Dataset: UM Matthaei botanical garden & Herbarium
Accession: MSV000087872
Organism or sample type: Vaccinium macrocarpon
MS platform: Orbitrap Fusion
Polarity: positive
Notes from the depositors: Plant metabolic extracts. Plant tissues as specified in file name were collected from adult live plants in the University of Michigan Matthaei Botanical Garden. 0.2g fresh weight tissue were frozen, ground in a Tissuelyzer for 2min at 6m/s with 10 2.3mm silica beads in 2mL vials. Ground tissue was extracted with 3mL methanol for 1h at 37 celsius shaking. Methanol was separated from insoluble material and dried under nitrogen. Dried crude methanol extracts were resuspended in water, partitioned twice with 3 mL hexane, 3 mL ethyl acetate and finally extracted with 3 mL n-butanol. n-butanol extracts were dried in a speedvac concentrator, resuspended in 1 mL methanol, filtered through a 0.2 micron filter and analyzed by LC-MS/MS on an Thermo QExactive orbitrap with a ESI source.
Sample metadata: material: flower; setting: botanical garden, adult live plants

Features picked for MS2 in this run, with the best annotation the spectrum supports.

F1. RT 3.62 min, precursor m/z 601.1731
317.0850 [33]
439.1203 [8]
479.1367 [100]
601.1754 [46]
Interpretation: The ion is C24H34NaO16+. Likely class: Organooxygen compounds.
Fragment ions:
- 317.0850: C11H18NaO9+
- 439.1203: C18H24NaO11+
- 479.1367: C17H28NaO14+
- 601.1754: C24H34NaO16+ precursor

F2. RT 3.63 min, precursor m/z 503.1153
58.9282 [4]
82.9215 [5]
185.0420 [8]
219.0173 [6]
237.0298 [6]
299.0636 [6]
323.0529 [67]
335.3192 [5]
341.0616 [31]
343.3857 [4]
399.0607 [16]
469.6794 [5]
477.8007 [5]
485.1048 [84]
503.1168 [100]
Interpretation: The ion is C22H24NaO12+. This ion alone may not settle the call.
Fragment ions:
- 185.0420: C6H10NaO5+
- 323.0529: C16H12NaO6+
- 485.1048: C22H22NaO11+ (loss of H2O)
- 503.1168: C22H24NaO12+ precursor

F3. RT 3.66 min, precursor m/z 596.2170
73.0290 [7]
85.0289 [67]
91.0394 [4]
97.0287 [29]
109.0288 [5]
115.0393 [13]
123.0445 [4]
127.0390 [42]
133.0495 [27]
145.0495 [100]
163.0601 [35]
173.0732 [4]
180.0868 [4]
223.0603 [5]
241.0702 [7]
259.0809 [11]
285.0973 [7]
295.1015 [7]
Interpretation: Likely formula C24H34O16 ([M+NH4]+, ion C24H38NO16+).
Fragment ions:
- 73.0290: C3H5O2+
- 85.0289: C4H5O2+
- 91.0394: C3H7O3+
- 97.0287: C5H5O2+
- 109.0288: C6H5O2+
- 115.0393: C5H7O3+
- 123.0445: C7H7O2+
- 127.0390: C6H7O3+
- 133.0495: C5H9O4+
- 145.0495: C6H9O4+
- 163.0601: C6H11O5+
- 180.0868: C6H14NO5+
- 223.0603: C11H11O5+
- 241.0702: C11H13O6+
- 259.0809: C11H15O7+
- 285.0973: C13H17O7+
